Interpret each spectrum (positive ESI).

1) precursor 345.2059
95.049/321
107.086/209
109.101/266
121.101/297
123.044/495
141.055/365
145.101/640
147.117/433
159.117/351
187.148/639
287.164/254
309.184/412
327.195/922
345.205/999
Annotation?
Composition C21H29O4+; not identified further. Eluted at 5.7 min.
Fragment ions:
  95.049 C6H7O+
  107.086 C8H11+
  109.101 C8H13+
  123.044 C7H7O2+
  141.055 C7H9O3+
  145.101 C11H13+
  147.117 C11H15+
  159.117 C12H15+
  187.148 C14H19+
  287.164 C18H23O3+ (loss of C3H6O)
  309.184 C21H25O2+ (loss of 2 H2O)
  327.195 C21H27O3+ (loss of H2O)
  345.205 C21H29O4+ (precursor)

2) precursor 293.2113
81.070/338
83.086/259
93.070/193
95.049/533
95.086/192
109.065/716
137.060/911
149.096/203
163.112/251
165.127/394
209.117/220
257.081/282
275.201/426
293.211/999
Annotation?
Composition C18H29O3+; not identified further. Eluted at 5.7 min.
Fragment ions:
  81.070 C6H9+
  83.086 C6H11+
  93.070 C7H9+
  95.049 C6H7O+
  95.086 C7H11+
  109.065 C7H9O+
  137.060 C8H9O2+
  149.096 C10H13O+
  163.112 C11H15O+
  165.127 C11H17O+
  209.117 C12H17O3+ (loss of C6H12)
  275.201 C18H27O2+ (loss of H2O)
  293.211 C18H29O3+ (precursor)

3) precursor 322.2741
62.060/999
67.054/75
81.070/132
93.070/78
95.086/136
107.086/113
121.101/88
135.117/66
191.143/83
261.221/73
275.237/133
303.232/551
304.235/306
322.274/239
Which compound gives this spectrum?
[M+H]+ of NAE 18:3, C20H35NO2 (rule-based lipid annotation). Eluted at 5.7 min.
Fragment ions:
  62.060 C2H8NO+
  67.054 C5H7+
  81.070 C6H9+
  93.070 C7H9+
  95.086 C7H11+
  107.086 C8H11+
  135.117 C10H15+
  191.143 C13H19O+
  261.221 C18H29O+ (loss of C2H7NO)
  275.237 C19H31O+ (loss of CH5NO)
  322.274 C20H36NO2+ (precursor)

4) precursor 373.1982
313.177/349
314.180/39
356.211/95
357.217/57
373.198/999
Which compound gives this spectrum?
Composition C20H30NaO5+; not identified further. Eluted at 5.8 min.
Chance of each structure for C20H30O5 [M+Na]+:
  CCC=CCC1C(=O)C=CC1(CCCCCCCC(=O)O)OC(C)=O 0.14
  not listed 0.86
Fragment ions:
  313.177 C18H26NaO3+ (loss of C2H4O2)
  373.198 C20H30NaO5+ (precursor)

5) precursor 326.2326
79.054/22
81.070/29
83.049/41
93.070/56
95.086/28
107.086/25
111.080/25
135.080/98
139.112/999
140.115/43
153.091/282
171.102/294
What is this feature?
Composition C18H32NO4+; not identified further. Eluted at 5.7 min.
Fragment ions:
  83.049 C5H7O+
  93.070 C7H9+
  135.080 C9H11O+
  139.112 C9H15O+
  153.091 C9H13O2+
  171.102 C9H15O3+

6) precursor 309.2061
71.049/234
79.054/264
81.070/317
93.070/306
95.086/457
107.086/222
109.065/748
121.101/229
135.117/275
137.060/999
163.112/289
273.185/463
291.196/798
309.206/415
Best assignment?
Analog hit: FA 18:2;O3 | [M+H-2H2O]+ | delta +15.9949 | +O. That gives C18H29O4+. The formula is firmer than the structure. Eluted at 5.5 min.
Fragment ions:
  71.049 C4H7O+
  79.054 C6H7+
  81.070 C6H9+
  93.070 C7H9+
  95.086 C7H11+
  107.086 C8H11+
  109.065 C7H9O+
  135.117 C10H15+
  137.060 C8H9O2+
  163.112 C11H15O+
  273.185 C18H25O2+ (loss of 2 H2O)
  291.196 C18H27O3+ (loss of H2O)
  309.206 C18H29O4+ (precursor)

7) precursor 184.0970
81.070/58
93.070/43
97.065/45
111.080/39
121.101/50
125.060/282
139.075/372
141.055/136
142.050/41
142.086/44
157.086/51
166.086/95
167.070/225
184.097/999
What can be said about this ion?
C9H14NO3+; most likely C9H13NO3 as [M+H]+. No structure assigned. Eluted at 5.8 min.
Chance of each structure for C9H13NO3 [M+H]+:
  3-Aipta, CC(=O)C1=C(O)C(C(C)C)NC1=O 0.20
  not listed 0.80
Fragment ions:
  81.070 C6H9+
  93.070 C7H9+ (loss of C2H5NO3)
  97.065 C6H9O+ (loss of C3H5NO2)
  111.080 C7H11O+ (loss of C2H3NO2)
  125.060 C7H9O2+ (loss of C2H5NO)
  139.075 C8H11O2+ (loss of CH3NO)
  141.055 C7H9O3+ (loss of C2H5N)
  142.050 C6H8NO3+ (loss of C3H6)
  142.086 C7H12NO2+ (loss of C2H2O)
  157.086 C8H13O3+ (loss of HCN)
  166.086 C9H12NO2+ (loss of H2O)
  167.070 C9H11O3+ (loss of NH3)
  184.097 C9H14NO3+ (precursor)

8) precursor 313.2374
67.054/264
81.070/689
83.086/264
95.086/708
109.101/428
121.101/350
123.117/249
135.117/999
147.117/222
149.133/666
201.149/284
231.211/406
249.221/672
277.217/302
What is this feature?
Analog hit: FA 18:2;O3 | [M+H-H2O]+ | delta +2.0157 | +H2. That gives C18H33O4+. The link is tentative. Eluted at 5.7 min.
Fragment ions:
  67.054 C5H7+
  81.070 C6H9+
  83.086 C6H11+
  95.086 C7H11+
  109.101 C8H13+
  123.117 C9H15+
  135.117 C10H15+
  147.117 C11H15+
  149.133 C11H17+
  231.211 C17H27+ (loss of CH6O4)
  277.217 C18H29O2+ (loss of 2 H2O)

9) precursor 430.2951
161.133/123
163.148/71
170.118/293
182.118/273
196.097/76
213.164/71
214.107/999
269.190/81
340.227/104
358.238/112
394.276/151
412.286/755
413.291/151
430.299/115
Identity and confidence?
[M+H]+ of C26H39NO4; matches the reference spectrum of CCC(C)c1c(O)c(C(=O)C2C3C(C)CC(C)CC3C=CC2C2(C)OC2C)c(O)n1C. A positional isomer or stereoisomer could give the same spectrum. Eluted at 5.6 min.
Fragment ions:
  161.133 C12H17+
  163.148 C12H19+
  170.118 C9H16NO2+ (piece *c1c(O)c(C(C)CC)n(C)c1O)
  182.118 C10H16NO2+
  196.097 C10H14NO3+ (piece *C(=O)c1c(O)c(C(C)CC)n(C)c1O)
  213.164 C16H21+
  214.107 C10H16NO4+
  340.227 C22H30NO2+ (loss of C4H10O2)
  358.238 C22H32NO3+ (piece *C1C=CC2CC(C)CC(C)C2C1C(=O)c1c(O)c(C(C)CC)n(C)c1O)
  412.286 C26H38NO3+ (loss of H2O)
  430.299 C26H40NO4+ (precursor)

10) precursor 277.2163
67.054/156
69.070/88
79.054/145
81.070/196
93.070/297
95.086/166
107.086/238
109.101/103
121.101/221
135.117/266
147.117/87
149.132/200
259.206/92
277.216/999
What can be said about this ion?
Composition C18H29O2+; not identified further. Eluted at 5.8 min.
Fragment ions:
  67.054 C5H7+
  69.070 C5H9+
  79.054 C6H7+
  81.070 C6H9+
  93.070 C7H9+
  95.086 C7H11+
  107.086 C8H11+
  109.101 C8H13+
  135.117 C10H15+
  147.117 C11H15+
  149.132 C11H17+
  259.206 C18H27O+ (loss of H2O)
  277.216 C18H29O2+ (precursor)

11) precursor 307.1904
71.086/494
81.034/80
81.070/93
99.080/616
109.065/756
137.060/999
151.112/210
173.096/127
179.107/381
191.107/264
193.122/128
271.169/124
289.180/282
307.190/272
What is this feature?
Composition C18H27O4+; not identified further. Eluted at 5.6 min.
Fragment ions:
  71.086 C5H11+
  81.034 C5H5O+
  81.070 C6H9+
  99.080 C6H11O+
  109.065 C7H9O+
  137.060 C8H9O2+
  151.112 C10H15O+
  173.096 C12H13O+
  179.107 C11H15O2+
  191.107 C12H15O2+
  193.122 C12H17O2+
  271.169 C18H23O2+ (loss of 2 H2O)
  289.180 C18H25O3+ (loss of H2O)
  307.190 C18H27O4+ (precursor)

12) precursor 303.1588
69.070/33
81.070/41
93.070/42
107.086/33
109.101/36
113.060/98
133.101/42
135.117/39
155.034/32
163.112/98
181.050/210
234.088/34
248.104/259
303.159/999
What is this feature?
Composition C18H23O4+; not identified further. Eluted at 5.5 min.
Fragment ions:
  69.070 C5H9+
  81.070 C6H9+
  93.070 C7H9+
  107.086 C8H11+
  109.101 C8H13+
  113.060 C6H9O2+
  135.117 C10H15+
  155.034 C7H7O4+
  163.112 C11H15O+
  181.050 C9H9O4+
  234.088 C13H14O4+•
  248.104 C14H16O4+•
  303.159 C18H23O4+ (precursor)

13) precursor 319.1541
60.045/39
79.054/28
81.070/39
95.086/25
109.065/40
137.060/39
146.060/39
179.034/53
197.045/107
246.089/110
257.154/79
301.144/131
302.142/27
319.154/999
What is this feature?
Composition C18H23O5+; not identified further. Eluted at 5.8 min.
Fragment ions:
  79.054 C6H7+
  81.070 C6H9+
  95.086 C7H11+
  109.065 C7H9O+
  137.060 C8H9O2+
  179.034 C9H7O4+
  197.045 C9H9O5+
  246.089 C14H14O4+•
  257.154 C17H21O2+ (loss of CH2O3)
  301.144 C18H21O4+ (loss of H2O)
  319.154 C18H23O5+ (precursor)

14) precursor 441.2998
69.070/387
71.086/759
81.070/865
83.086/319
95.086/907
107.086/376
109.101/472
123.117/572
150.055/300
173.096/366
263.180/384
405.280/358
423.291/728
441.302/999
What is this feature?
Composition C28H41O4+; not identified further. Eluted at 5.8 min.
Fragment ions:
  69.070 C5H9+
  71.086 C5H11+
  81.070 C6H9+
  83.086 C6H11+
  95.086 C7H11+
  107.086 C8H11+
  109.101 C8H13+
  123.117 C9H15+
  173.096 C12H13O+
  263.180 C20H23+
  405.280 C28H37O2+ (loss of 2 H2O)
  423.291 C28H39O3+ (loss of H2O)
  441.302 C28H41O4+ (precursor)

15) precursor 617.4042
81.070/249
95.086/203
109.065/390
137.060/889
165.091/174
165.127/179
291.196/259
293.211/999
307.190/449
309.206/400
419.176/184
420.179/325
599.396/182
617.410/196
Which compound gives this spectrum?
Best formula C36H56O8 as [M+H]+; not identified further. Eluted at 5.7 min.
Fragment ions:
  81.070 C6H9+
  95.086 C7H11+
  109.065 C7H9O+
  137.060 C8H9O2+
  165.091 C10H13O2+
  165.127 C11H17O+
  291.196 C18H27O3+
  293.211 C18H29O3+
  307.190 C18H27O4+
  309.206 C18H29O4+
  420.179 C22H28O8+•
  599.396 C36H55O7+ (loss of H2O)
  617.410 C36H57O8+ (precursor)

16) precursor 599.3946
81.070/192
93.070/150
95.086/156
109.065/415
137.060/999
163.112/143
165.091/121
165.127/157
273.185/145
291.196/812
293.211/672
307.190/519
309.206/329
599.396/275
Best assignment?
Composition C36H55O7+; not identified further. Eluted at 5.8 min.
Fragment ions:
  81.070 C6H9+
  93.070 C7H9+
  95.086 C7H11+
  109.065 C7H9O+
  137.060 C8H9O2+
  163.112 C11H15O+
  165.091 C10H13O2+
  165.127 C11H17O+
  273.185 C18H25O2+
  291.196 C18H27O3+
  293.211 C18H29O3+
  307.190 C18H27O4+
  309.206 C18H29O4+
  599.396 C36H55O7+ (precursor)

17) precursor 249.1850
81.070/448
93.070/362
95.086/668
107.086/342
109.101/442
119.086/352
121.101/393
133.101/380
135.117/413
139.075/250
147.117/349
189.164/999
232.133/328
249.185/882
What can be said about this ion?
Composition C16H25O2+; not identified further. Eluted at 5.6 min.
Fragment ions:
  81.070 C6H9+
  93.070 C7H9+
  95.086 C7H11+
  107.086 C8H11+
  109.101 C8H13+
  119.086 C9H11+
  135.117 C10H15+
  139.075 C8H11O2+
  147.117 C11H15+
  189.164 C14H21+ (loss of C2H4O2)
  249.185 C16H25O2+ (precursor)

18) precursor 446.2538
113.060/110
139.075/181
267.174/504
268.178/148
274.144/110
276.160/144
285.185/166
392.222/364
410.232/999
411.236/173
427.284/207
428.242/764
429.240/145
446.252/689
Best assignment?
Composition C25H36NO6+; not identified further. Eluted at 5.7 min.
Fragment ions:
  113.060 C6H9O2+
  139.075 C8H11O2+
  267.174 C19H23O+
  274.144 C16H20NO3+
  276.160 C16H22NO3+
  285.185 C19H25O2+
  392.222 C25H30NO3+ (loss of 3 H2O)
  410.232 C25H32NO4+ (loss of 2 H2O)
  428.242 C25H34NO5+ (loss of H2O)
  446.252 C25H36NO6+ (precursor)

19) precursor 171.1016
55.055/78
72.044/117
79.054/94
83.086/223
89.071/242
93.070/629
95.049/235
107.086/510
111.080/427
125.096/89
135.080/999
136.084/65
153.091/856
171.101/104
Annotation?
Composition C9H15O3+; not identified further. Eluted at 5.8 min.
Fragment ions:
  55.055 C4H7+
  79.054 C6H7+ (loss of C3H8O3)
  83.086 C6H11+ (loss of C3H4O3)
  93.070 C7H9+ (loss of C2H6O3)
  95.049 C6H7O+ (loss of C3H8O2)
  107.086 C8H11+ (loss of CH2O2 + H2O)
  111.080 C7H11O+ (loss of C2H4O2)
  125.096 C8H13O+ (loss of CH2O2)
  135.080 C9H11O+ (loss of 2 H2O)
  153.091 C9H13O2+ (loss of H2O)
  171.101 C9H15O3+ (precursor)

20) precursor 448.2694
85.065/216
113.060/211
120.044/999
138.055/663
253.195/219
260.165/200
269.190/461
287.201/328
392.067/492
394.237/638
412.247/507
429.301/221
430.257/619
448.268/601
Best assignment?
Composition C25H38NO6+; not identified further. Eluted at 5.7 min.
Fragment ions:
  85.065 C5H9O+
  113.060 C6H9O2+
  120.044 C7H6NO+
  138.055 C7H8NO2+
  253.195 C19H25+
  260.165 C16H22NO2+
  269.190 C19H25O+
  287.201 C19H27O2+
  394.237 C25H32NO3+ (loss of 3 H2O)
  412.247 C25H34NO4+ (loss of 2 H2O)
  448.268 C25H38NO6+ (precursor)

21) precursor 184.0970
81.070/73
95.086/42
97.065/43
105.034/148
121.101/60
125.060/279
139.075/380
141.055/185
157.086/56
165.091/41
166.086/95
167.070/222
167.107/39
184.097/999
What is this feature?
Composition C9H14NO3+; not identified further. Eluted at 5.6 min.
Fragment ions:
  81.070 C6H9+
  95.086 C7H11+ (loss of C2H3NO3)
  97.065 C6H9O+ (loss of C3H5NO2)
  105.034 C7H5O+ (loss of C2H9NO2)
  125.060 C7H9O2+ (loss of C2H5NO)
  139.075 C8H11O2+ (loss of CH3NO)
  141.055 C7H9O3+ (loss of C2H5N)
  157.086 C8H13O3+ (loss of HCN)
  166.086 C9H12NO2+ (loss of H2O)
  167.070 C9H11O3+ (loss of NH3)
  184.097 C9H14NO3+ (precursor)

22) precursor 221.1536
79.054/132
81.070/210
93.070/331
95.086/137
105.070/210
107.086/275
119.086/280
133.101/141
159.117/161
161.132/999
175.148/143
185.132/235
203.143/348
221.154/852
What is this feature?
Composition C14H21O2+; not identified further. Eluted at 5.8 min.
Fragment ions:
  79.054 C6H7+
  81.070 C6H9+
  93.070 C7H9+
  95.086 C7H11+
  105.070 C8H9+
  107.086 C8H11+
  119.086 C9H11+
  159.117 C12H15+ (loss of C2H6O2)
  161.132 C12H17+ (loss of C2H4O2)
  175.148 C13H19+ (loss of CH2O2)
  185.132 C14H17+ (loss of 2 H2O)
  203.143 C14H19O+ (loss of H2O)
  221.154 C14H21O2+ (precursor)

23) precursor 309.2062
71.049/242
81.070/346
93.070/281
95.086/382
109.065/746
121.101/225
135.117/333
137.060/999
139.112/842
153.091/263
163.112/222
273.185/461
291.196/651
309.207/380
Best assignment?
Composition C18H29O4+; not identified further. Eluted at 5.7 min.
Fragment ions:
  71.049 C4H7O+
  81.070 C6H9+
  93.070 C7H9+
  95.086 C7H11+
  109.065 C7H9O+
  135.117 C10H15+
  137.060 C8H9O2+
  139.112 C9H15O+
  153.091 C9H13O2+
  163.112 C11H15O+
  273.185 C18H25O2+ (loss of 2 H2O)
  291.196 C18H27O3+ (loss of H2O)
  309.207 C18H29O4+ (precursor)

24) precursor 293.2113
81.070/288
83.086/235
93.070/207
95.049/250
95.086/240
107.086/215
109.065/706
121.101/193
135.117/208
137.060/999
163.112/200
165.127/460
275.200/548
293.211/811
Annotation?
Composition C18H29O3+; not identified further. Eluted at 5.5 min.
Fragment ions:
  81.070 C6H9+
  83.086 C6H11+
  93.070 C7H9+
  95.049 C6H7O+
  95.086 C7H11+
  107.086 C8H11+
  109.065 C7H9O+
  135.117 C10H15+
  137.060 C8H9O2+
  163.112 C11H15O+
  165.127 C11H17O+
  275.200 C18H27O2+ (loss of H2O)
  293.211 C18H29O3+ (precursor)

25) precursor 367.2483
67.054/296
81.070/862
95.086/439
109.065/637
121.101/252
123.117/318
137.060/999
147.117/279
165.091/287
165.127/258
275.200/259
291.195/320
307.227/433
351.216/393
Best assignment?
Composition C21H35O5+; not identified further. Eluted at 5.9 min.
Fragment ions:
  67.054 C5H7+
  81.070 C6H9+
  95.086 C7H11+
  109.065 C7H9O+
  123.117 C9H15+
  137.060 C8H9O2+
  147.117 C11H15+
  165.091 C10H13O2+
  165.127 C11H17O+
  275.200 C18H27O2+ (loss of C3H8O3)
  291.195 C18H27O3+ (loss of C3H8O2)
  307.227 C19H31O3+ (loss of C2H4O2)
  351.216 C20H31O5+ (loss of CH4)

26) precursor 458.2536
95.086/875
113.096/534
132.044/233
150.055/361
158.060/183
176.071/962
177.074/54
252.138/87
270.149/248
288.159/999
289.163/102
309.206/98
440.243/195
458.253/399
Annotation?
Composition C26H36NO6+; not identified further. Eluted at 5.8 min.
Fragment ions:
  95.086 C7H11+
  113.096 C7H13O+
  132.044 C8H6NO+
  150.055 C8H8NO2+
  158.060 C10H8NO+
  176.071 C10H10NO2+
  252.138 C17H18NO+
  270.149 C17H20NO2+
  288.159 C17H22NO3+
  309.206 C18H29O4+
  440.243 C26H34NO5+ (loss of H2O)
  458.253 C26H36NO6+ (precursor)

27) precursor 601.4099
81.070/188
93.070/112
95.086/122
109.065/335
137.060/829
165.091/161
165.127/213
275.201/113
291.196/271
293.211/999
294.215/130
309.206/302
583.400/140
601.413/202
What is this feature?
Best ion formula, uncertain: C36H57O7+. Eluted at 5.7 min.
Fragment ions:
  81.070 C6H9+
  93.070 C7H9+
  95.086 C7H11+
  109.065 C7H9O+
  137.060 C8H9O2+
  165.091 C10H13O2+
  165.127 C11H17O+
  275.201 C18H27O2+
  291.196 C18H27O3+
  293.211 C18H29O3+
  309.206 C18H29O4+
  583.400 C36H55O6+ (loss of H2O)
  601.413 C36H57O7+ (precursor)

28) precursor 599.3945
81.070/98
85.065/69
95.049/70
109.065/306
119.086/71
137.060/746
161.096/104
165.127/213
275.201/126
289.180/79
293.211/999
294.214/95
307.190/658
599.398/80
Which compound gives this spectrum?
Composition C36H55O7+; not identified further. Eluted at 5.5 min.
Fragment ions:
  81.070 C6H9+
  85.065 C5H9O+
  95.049 C6H7O+
  109.065 C7H9O+
  119.086 C9H11+
  137.060 C8H9O2+
  161.096 C11H13O+
  165.127 C11H17O+
  275.201 C18H27O2+
  289.180 C18H25O3+
  293.211 C18H29O3+
  307.190 C18H27O4+
  599.398 C36H55O7+ (precursor)

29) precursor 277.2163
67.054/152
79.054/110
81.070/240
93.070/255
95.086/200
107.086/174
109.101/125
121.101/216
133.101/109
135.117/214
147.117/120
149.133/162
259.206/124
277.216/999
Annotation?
Composition C18H29O2+; not identified further. Eluted at 5.6 min.
Fragment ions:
  67.054 C5H7+
  79.054 C6H7+
  81.070 C6H9+
  93.070 C7H9+
  95.086 C7H11+
  107.086 C8H11+
  109.101 C8H13+
  135.117 C10H15+
  147.117 C11H15+
  149.133 C11H17+
  259.206 C18H27O+ (loss of H2O)
  277.216 C18H29O2+ (precursor)

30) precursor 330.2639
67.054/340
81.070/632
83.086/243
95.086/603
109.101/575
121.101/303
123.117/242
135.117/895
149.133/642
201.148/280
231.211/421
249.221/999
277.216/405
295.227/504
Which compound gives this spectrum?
C18H36NO4+; most likely C18H32O4 as [M+NH4]+. No structure assigned. Eluted at 5.6 min.
Fragment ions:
  67.054 C5H7+
  81.070 C6H9+
  83.086 C6H11+
  95.086 C7H11+
  109.101 C8H13+
  123.117 C9H15+
  135.117 C10H15+
  149.133 C11H17+
  201.148 C11H21O3+
  231.211 C17H27+ (loss of CH9NO4)
  249.221 C17H29O+ (loss of CH7NO3)
  277.216 C18H29O2+ (loss of 2 H2O + NH3)
  295.227 C18H31O3+ (loss of H2O + NH3)

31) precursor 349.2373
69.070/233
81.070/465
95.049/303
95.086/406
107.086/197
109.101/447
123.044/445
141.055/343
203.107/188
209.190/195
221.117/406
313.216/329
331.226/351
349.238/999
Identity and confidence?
Composition C21H33O4+; not identified further. Eluted at 5.6 min.
Fragment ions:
  69.070 C5H9+
  81.070 C6H9+
  95.049 C6H7O+
  95.086 C7H11+
  107.086 C8H11+
  109.101 C8H13+
  123.044 C7H7O2+
  141.055 C7H9O3+
  203.107 C13H15O2+
  209.190 C14H25O+
  221.117 C13H17O3+
  313.216 C21H29O2+ (loss of 2 H2O)
  331.226 C21H31O3+ (loss of H2O)
  349.238 C21H33O4+ (precursor)

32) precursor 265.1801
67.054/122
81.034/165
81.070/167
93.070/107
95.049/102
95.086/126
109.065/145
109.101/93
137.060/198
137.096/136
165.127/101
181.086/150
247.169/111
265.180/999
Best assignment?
Composition C16H25O3+; not identified further. Eluted at 5.8 min.
Fragment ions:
  67.054 C5H7+
  81.034 C5H5O+
  81.070 C6H9+
  93.070 C7H9+
  95.049 C6H7O+
  95.086 C7H11+
  109.065 C7H9O+
  109.101 C8H13+
  137.060 C8H9O2+
  137.096 C9H13O+
  165.127 C11H17O+
  181.086 C10H13O3+ (loss of C6H12)
  247.169 C16H23O2+ (loss of H2O)
  265.180 C16H25O3+ (precursor)

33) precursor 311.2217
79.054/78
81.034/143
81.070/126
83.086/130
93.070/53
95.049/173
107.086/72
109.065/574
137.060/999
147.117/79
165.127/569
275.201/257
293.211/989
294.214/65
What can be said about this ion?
Composition C18H31O4+; not identified further. Eluted at 5.9 min.
Fragment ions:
  79.054 C6H7+
  81.034 C5H5O+
  81.070 C6H9+
  83.086 C6H11+
  93.070 C7H9+
  95.049 C6H7O+
  107.086 C8H11+
  109.065 C7H9O+
  137.060 C8H9O2+
  147.117 C11H15+
  165.127 C11H17O+
  275.201 C18H27O2+ (loss of 2 H2O)
  293.211 C18H29O3+ (loss of H2O)

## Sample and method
Sample origin: Alternaria
Acquired on: Q Exactive
Preparation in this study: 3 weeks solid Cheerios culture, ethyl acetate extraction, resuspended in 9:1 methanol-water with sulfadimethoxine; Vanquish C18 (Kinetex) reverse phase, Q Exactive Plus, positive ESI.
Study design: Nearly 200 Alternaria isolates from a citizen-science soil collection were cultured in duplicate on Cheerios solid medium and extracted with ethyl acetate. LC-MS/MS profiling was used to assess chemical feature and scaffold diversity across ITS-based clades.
Material: fungal culture extract
Extract: ethyl acetate
Method: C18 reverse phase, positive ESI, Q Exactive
Time: 3 weeks
Title: Chemical and Genetic Fungal Diversity
